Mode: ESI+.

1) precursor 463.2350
**Vs [over 60%]** 191.107 [C12H15O2+]
**S [25 to 60%]** 205.123 [C13H17O2+], 141.019 [C6H5O4+], 217.124 [C14H17O2+], 287.201 [C19H27O2+]
**M [5 to 25%]** 192.111, 245.155 [C16H21O2+], 149.060 [C9H9O2+], 165.093 [C10H13O2+], 206.125
Result: The ion is C25H35O8+. Confidence 0.98. Retention 327 s.

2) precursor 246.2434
**Vs [over 60%]** 246.243 [C14H32NO2+ precursor]
**S [25 to 60%]** 228.232 [C14H30NO+]
**M [5 to 25%]** 88.077, 105.033, 106.086, 191.060, 154.076, 244.210, 120.077
**W [up to 5%]** 153.021
Result: The ion is C14H32NO2+. Class: Fatty Acyls. Confidence 1.00. Retention 271 s.

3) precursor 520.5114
**Vs [over 60%]** 264.269 [C18H34N+]
**M [5 to 25%]** 265.273, 282.281 [C18H36NO+], 252.270 [C17H34N+]
**W [up to 5%]** 123.043 [C7H7O2+], 255.121, 253.276, 266.275, 283.285, 183.064
Result: Fragments are those of a ceramide. Mass fits Cer 18:1;O2/16:0, C34H67NO3, as [M+H-H2O]+. Double-bond positions are not determined. Retention 643 s.

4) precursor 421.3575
**Vs [over 60%]** 89.061, 133.087
**S [25 to 60%]** 85.102 [C6H13+], 239.151 [C10H23O6+], 177.113
**M [5 to 25%]** 71.088, 415.185, 151.097 [C6H15O4+], 274.181, 111.119 [C8H15+]
Result: Ion C23H49O6+, likely [M+H]+ of C23H48O6; structure open. Class: Organooxygen compounds. Confidence 0.96. Retention 438 s.
Ranked candidates for C23H48O6 [M+H]+: 2-[2-[2-[2-(2-tridecoxyethoxy)ethoxy]ethoxy]ethoxy]ethanol, CCCCCCCCCCCCCOCCOCCOCCOCCOCCO (0.47); CC(C)CC(C)CC(C)CC(C)COCCOCCOCCOCCOCCO (0.04); not listed (0.49)

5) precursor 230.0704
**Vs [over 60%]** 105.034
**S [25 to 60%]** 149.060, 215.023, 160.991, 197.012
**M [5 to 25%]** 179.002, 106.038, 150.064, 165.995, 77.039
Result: Unknown. Retention 224 s.

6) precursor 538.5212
**Vs [over 60%]** 264.270 [C18H34N+]
**M [5 to 25%]** 265.273, 282.280 [C18H36NO+], 252.270 [C17H34N+]
**W [up to 5%]** 283.284, 253.273, 520.512, 266.277, 123.041, 181.084
Result: Level 3: Cer 18:1;O2/16:0 | C34H67NO3 | [M+H]+. Double-bond positions are not determined. Retention 642 s.

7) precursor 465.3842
**Vs [over 60%]** 133.087, 89.062
**S [25 to 60%]** 85.103 [C6H13+], 177.113
**M [5 to 25%]** 134.092, 283.180, 71.088 [C5H11+], 296.192, 296.700, 195.127
Result: Ion C25H53O7+, likely [M+H]+ of C25H52O7; structure open. Class: Organooxygen compounds. Confidence 0.94. Retention 437 s.
Ranked candidates for C25H52O7 [M+H]+: CCCCCCCCCCCCCOCCOCCOCCOCCOCCOCCO (0.42); CC(C)CCCCCCCCCCOCCOCCOCCOCCOCCOCCO (0.05); not listed (0.53)

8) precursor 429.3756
**Vs [over 60%]** 429.375 [C29H49O2+ precursor]
**S [25 to 60%]** 411.365 [C29H47O+]
**M [5 to 25%]** 159.118 [C12H15+], 175.113 [C12H15O+], 133.102 [C10H13+], 145.101 [C11H13+], 109.102 [C8H13+], 393.352 [C29H45+], 412.372, 95.086 [C7H11+]
Result: The ion is C29H49O2+. Class: Steroids and steroid derivatives. Confidence 0.98. Retention 560 s.
Ranked candidates for C29H48O2 [M+H]+: 6alpha-hydroxystigmast-4-en-3-one, CCC(CCC(C)C1CCC2C3CC(O)C4=CC(=O)CCC4(C)C3CCC12C)C(C)C (0.35); CCC(CCC(C)C1CCC2C3C(=O)C=C4CC(O)CCC4(C)C3CCC12C)C(C)C (0.29); not listed (0.36)

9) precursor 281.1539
**Vs [over 60%]** 107.049 [C7H7O+]
**S [25 to 60%]** 133.065 [C9H9O+], 147.080 [C10H11O+]
**M [5 to 25%]** 98.976, 187.111 [C13H15O+], 161.096 [C11H13O+], 105.070 [C8H9+], 121.066 [C8H9O+], 145.064 [C10H9O+], 207.034
Result: The ion is C19H21O2+. Confidence 0.99. Retention 217 s.
Ranked candidates: 4-[7-(4-hydroxyphenyl)hepta-1,6-dienyl]phenol, Oc1ccc(C=CCCCC=Cc2ccc(O)cc2)cc1 as [M+H]+ (0.07); 1,7-bis(4-hydroxyphenyl)-(6E)-6-hepten-3-ol, Oc1ccc(C=CCCC(O)CCc2ccc(O)cc2)cc1 as [M+H-H2O]+ (0.05); not listed (0.88)

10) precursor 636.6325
**Vs [over 60%]** 264.270 [C18H34N+]
**M [5 to 25%]** 265.273, 282.281 [C18H36NO+], 252.269 [C17H34N+], 250.254 [C17H32N+], 618.622 [C41H80NO2+], 236.239 [C16H30N+]
**W [up to 5%]** 283.281, 209.079, 123.041
Result: [M+H]+ of Cer 18:1;O2/23:0, C41H81NO3 (rule-based lipid annotation). Double-bond positions are not determined. Retention 583 s.

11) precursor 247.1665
**Vs [over 60%]** 124.087 [C6H10N3+]
**M [5 to 25%]** 148.087 [C8H10N3+], 165.112 [C8H13N4+], 107.060 [C6H7N2+], 136.089 [C7H10N3+], 149.095
**W [up to 5%]** 83.061, 163.112, 177.127, 175.111
Result: Ion formula probably C12H19N6+. Confidence 0.74. Retention 731 s.

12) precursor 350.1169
**Vs [over 60%]** 106.065 [C7H8N+ from *C(N)c1ccccc1]
**S [25 to 60%]** 160.042 [C6H10NO2S+]
**M [5 to 25%]** 118.065 [C8H8N+], 114.001 [C4H4NOS+], 174.055 [C10H8NO2+], 192.048 [C10H10NOS+], 114.038 [C5H8NS+], 164.052 [C9H10NS+], 146.060 [C9H8NO+], 165.065 [C8H9N2O2+]
Result: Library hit: Ampicillin; C16H19N3O4S; [M+H]+; c1(C(N)C(=O)NC2C(=O)N3C2SC(C)(C)C3C(=O)O)ccccc1. (Organoheterocyclic compounds > Lactams). Retention 154 s.

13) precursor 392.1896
**Vs [over 60%]** 159.081 [C11H11O+], 253.159 [C18H21O+], 157.065 [C11H9O+]
**S [25 to 60%]** 133.065 [C9H9O+]
**M [5 to 25%]** 271.170 [C18H23O2+], 254.162, 197.096 [C14H13O+], 160.083, 107.086 [C8H11+], 211.113 [C15H15O+]
Result: The ion is C21H30NO4S+. Class: Steroids and steroid derivatives. Confidence 0.96. Retention 203 s.

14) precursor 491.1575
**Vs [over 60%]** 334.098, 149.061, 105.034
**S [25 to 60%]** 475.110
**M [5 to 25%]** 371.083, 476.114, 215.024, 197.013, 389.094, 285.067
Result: Not annotated. Retention 360 s.

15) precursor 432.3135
**Vs [over 60%]** 339.272 [C24H35O+], 414.303 [C26H40NO3+], 321.258 [C24H33+]
**S [25 to 60%]** 173.134 [C13H17+], 215.177, 147.117 [C11H15+], 161.133 [C12H17+], 109.102 [C8H13+], 213.165 [C16H21+], 201.164 [C15H21+]
Result: The ion is C26H42NO4+. Class: Steroids and steroid derivatives. Confidence 1.00. Retention 286 s.

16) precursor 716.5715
**Vs [over 60%]** 264.270 [C18H34N+]
**S [25 to 60%]** 518.496 [C34H64NO2+]
**M [5 to 25%]** 265.273, 252.270 [C17H34N+], 536.507 [C34H66NO3+], 282.281 [C18H36NO+], 519.498, 506.495 [C33H64NO2+], 537.511, 698.559 [C40H76NO8+]
Result: Ion C40H78NO9+, likely [M+H]+ of C40H77NO9; structure open. Class: Sphingolipids. Confidence 1.00. Retention 578 s.

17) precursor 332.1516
**Vs [over 60%]** 149.061 [C9H9O2+ from *CCOC(=O)c1ccccc1]
**S [25 to 60%]** 105.034 [C7H5O+ benzoyl]
**M [5 to 25%]** 215.024, 197.013, 179.003, 160.992, 150.064
**W [up to 5%]** 106.038, 285.066, 77.039
Result: Diethylene glycol dibenzoate, O=C(OCCOCCOC(=O)c1ccccc1)c1ccccc1; C18H18O5, [M+NH4]+. No standard was run. Class: Benzene and substituted derivatives. Confidence 0.92. Retention 360 s.
Ranked candidates for C18H18O5 [M+NH4]+: Diethylene glycol dibenzoate, O=C(OCCOCCOC(=O)c1ccccc1)c1ccccc1 (0.92); not listed (0.08)

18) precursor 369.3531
**Vs [over 60%]** 147.117 [C11H15+], 161.133 [C12H17+]
**S [25 to 60%]** 135.117 [C10H15+], 95.086 [C7H11+], 369.352 [C27H45+ precursor], 109.102 [C8H13+], 133.101 [C10H13+], 105.071 [C8H9+], 119.086 [C9H11+], 175.149 [C13H19+]
Result: The ion is C27H45+. Class: Steroids and steroid derivatives. Confidence 1.00. Retention 626 s.

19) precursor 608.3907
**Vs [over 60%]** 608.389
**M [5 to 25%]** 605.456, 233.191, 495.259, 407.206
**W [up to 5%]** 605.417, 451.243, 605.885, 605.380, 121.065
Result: Unassigned. Retention 466 s.

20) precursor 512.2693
**Vs [over 60%]** 209.133 [C16H17+]
**S [25 to 60%]** 333.223, 351.232 [C24H31O2+]
**M [5 to 25%]** 210.138, 126.022 [C2H8NO3S+], 476.248 [C26H38NO5S+], 227.144, 315.212, 275.180, 334.226
Result: Ion C26H42NO7S+, likely [M+H]+ of C26H41NO7S; structure open. Class: Steroids and steroid derivatives. Confidence 0.77. Retention 242 s.
Ranked candidates for C26H41NO7S [M+H]+: CC(CCC(=O)NCCS(=O)(=O)O)C1CCC2C3C(O)CC4=CC(=O)CCC4(C)C3CC(O)C12C (in silico) (0.11); not listed (0.89)

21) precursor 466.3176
**Vs [over 60%]** 412.286 [C26H38NO3+], 337.254 [C24H33O+]
**S [25 to 60%]** 319.243 [C24H31+], 413.290, 227.144 [C16H19O+], 209.133 [C16H17+]
**M [5 to 25%]** 338.257, 213.164 [C16H21+], 158.082 [C7H12NO3+ from *C(C)CCC(=O)NCC(=O)O], 199.148 [C15H19+]
Result: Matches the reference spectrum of glycocholic acid. Formula C26H43NO6, ion [M+H]+, structure CC(CCC(=O)NCC(=O)O)C1CCC2C3C(O)CC4CC(O)CCC4(C)C3CC(O)C12C. (Steroids and steroid derivatives). Retention 286 s.

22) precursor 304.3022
**Vs [over 60%]** 91.055 [C7H7+], 212.239 [C14H30N+], 304.301 [C21H38N+ precursor]
**M [5 to 25%]** 213.244
**W [up to 5%]** 123.082, 81.070, 92.059, 105.037, 139.007, 284.293
Result: [M]+ of C21H38N: Benzododecinium, CCCCCCCCCCCC[N+](C)(C)Cc1ccccc1, or an isomer much like it. Class: Benzene and substituted derivatives. Confidence 0.95. Retention 375 s.
Ranked candidates for C21H38N [M]+: Benzododecinium, CCCCCCCCCCCC[N+](C)(C)Cc1ccccc1 (0.95); not listed (0.05)

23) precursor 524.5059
**Vs [over 60%]** 250.254 [C17H32N+]
**M [5 to 25%]** 264.270 [C18H34N+], 251.259, 268.264 [C17H34NO+], 238.254 [C16H32N+], 123.043 [C7H7O2+], 97.065 [C6H9O+]
**W [up to 5%]** 181.084, 109.100 [C8H13+], 269.269
Result: Ion C33H66NO3+, likely [M+H]+ of C33H65NO3; structure open. Class: Sphingolipids. Confidence 0.95. Retention 627 s.

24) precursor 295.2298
**Vs [over 60%]** 151.113 [C10H15O+], 81.035 [C5H5O+], 165.129 [C11H17O+]
**S [25 to 60%]** 95.051 [C6H7O+], 133.102 [C10H13+], 81.071 [C6H9+], 105.072 [C8H9+], 79.056 [C6H7+], 107.087 [C8H11+], 93.071 [C7H9+]
Result: The ion is C18H31O3+. Class: Fatty Acyls. Confidence 1.00. Retention 405 s.

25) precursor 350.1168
**Vs [over 60%]** 106.065 [C7H8N+ from *C(N)c1ccccc1]
**S [25 to 60%]** 160.043 [C6H10NO2S+], 164.053 [C9H10NS+]
**M [5 to 25%]** 174.053 [C5H8N3O4+], 118.066 [C8H8N+], 114.035, 114.001 [C4H4NOS+], 192.050 [C10H10NOS+], 146.059 [C9H8NO+], 123.079
Result: Neutral formula C16H19N3O4S ([M+H]+); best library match Ampicillin, SMILES CC1(C)SC2C(NC(=O)C(N)c3ccccc3)C(=O)N2C1C(=O)O. (Organoheterocyclic compounds / Lactams). Retention 110 s.

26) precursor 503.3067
**Vs [over 60%]** 133.086 [C6H13O3+ from *CCOCCOCCO], 89.060 [C4H9O2+ from *CCOCCO]
**M [5 to 25%]** 177.112 [C8H17O4+ from *CCOCCOCCOCCO], 87.044 [C4H7O2+], 134.088
**W [up to 5%]** 131.070 [C6H11O3+], 175.098 [C8H15O4+], 126.055, 337.099, 181.048
Result: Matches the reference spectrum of undecaethylene glycol. Formula C22H46O12, ion [M+H]+, structure OCCOCCOCCOCCOCCOCCOCCOCCOCCOCCOCCO. A positional isomer or stereoisomer could give the same spectrum. Compound class: Organooxygen compounds. Retention 194 s.

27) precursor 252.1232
**Vs [over 60%]** 136.076 [C8H10NO+ tyrosine immonium]
**M [5 to 25%]** 119.049 [C8H7O+], 91.055 [C7H7+ benzyl/tropylium], 137.079
**W [up to 5%]** 151.076, 123.045, 178.086, 193.085, 118.065, 147.045
Result: CCOC(=O)C(Cc1ccc(O)cc1)NC(C)=O; C13H17NO4, [M+H]+. No standard was run. Class: Carboxylic acids and derivatives. Confidence 0.91. Retention 196 s.
Ranked candidates for C13H17NO4 [M+H]+: CCOC(=O)C(Cc1ccc(O)cc1)NC(C)=O (0.91); not listed (0.09)

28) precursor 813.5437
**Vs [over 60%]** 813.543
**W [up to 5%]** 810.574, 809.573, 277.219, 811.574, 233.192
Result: Unassigned. Retention 453 s.

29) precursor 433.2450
**Vs [over 60%]** 227.129 [C12H19O4+], 125.096 [C8H13O+]
**S [25 to 60%]** 171.102 [C9H15O3+], 245.138 [C12H21O5+], 97.101 [C7H13+], 189.113 [C9H17O4+]
**M [5 to 25%]** 415.242, 135.082 [C9H11O+], 246.146, 107.087 [C8H11+]
Result: Ion formula probably C21H37O9+. Retention 294 s.

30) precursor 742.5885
**Vs [over 60%]** 262.254 [C18H32N+]
**M [5 to 25%]** 544.511 [C36H66NO2+], 263.258, 280.265 [C18H34NO+], 250.254 [C17H32N+], 562.522 [C36H68NO3+], 545.516, 546.525 [C36H68NO2+], 724.574 [C42H78NO8+], 300.292 [C18H38NO2+]
Result: Ion C42H80NO9+, likely [M+H]+ of C42H79NO9; structure open. Class: Sphingolipids. Confidence 0.97. Retention 594 s.

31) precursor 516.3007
**Vs [over 60%]** 126.022 [C2H8NO3S+]
**S [25 to 60%]** 337.254, 462.268 [C26H40NO4S+], 355.265, 480.278 [C26H42NO5S+]
**M [5 to 25%]** 159.117 [C12H15+], 319.243, 356.267, 161.132 [C12H17+], 338.257
Result: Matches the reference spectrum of taurohyocholic acid. Formula C26H45NO7S, ion [M+H]+, structure CC(CCC(=O)NCCS(=O)(=O)O)C1CCC2C3C(O)C(O)C4CC(O)CCC4(C)C3CCC12C. A positional isomer or stereoisomer could give the same spectrum. Class: Lipids and lipid-like molecules > Steroids and steroid derivatives. Retention 257 s.

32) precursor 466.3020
**Vs [over 60%]** 126.022 [C2H8NO3S+]
**S [25 to 60%]** 466.298 [C26H44NO4S+ precursor], 341.286, 135.117 [C10H15+], 261.110 [C15H17O4+], 323.272 [C24H35+]
**M [5 to 25%]** 149.133 [C11H17+], 208.066 [C7H14NO4S+], 161.133 [C12H17+], 147.117 [C11H15+]
Result: Precursor ion composition C26H44NO4S+; no structure assigned. Retention 279 s.

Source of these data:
Organism or sample type: Homo sapiens
Instrument: maXis
Material: infant stool
Clinical group: preterm infant
Method: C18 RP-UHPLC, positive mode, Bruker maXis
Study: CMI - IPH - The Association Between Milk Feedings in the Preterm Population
Tags: human, preterm infant, breastmilk, fecal, IPH
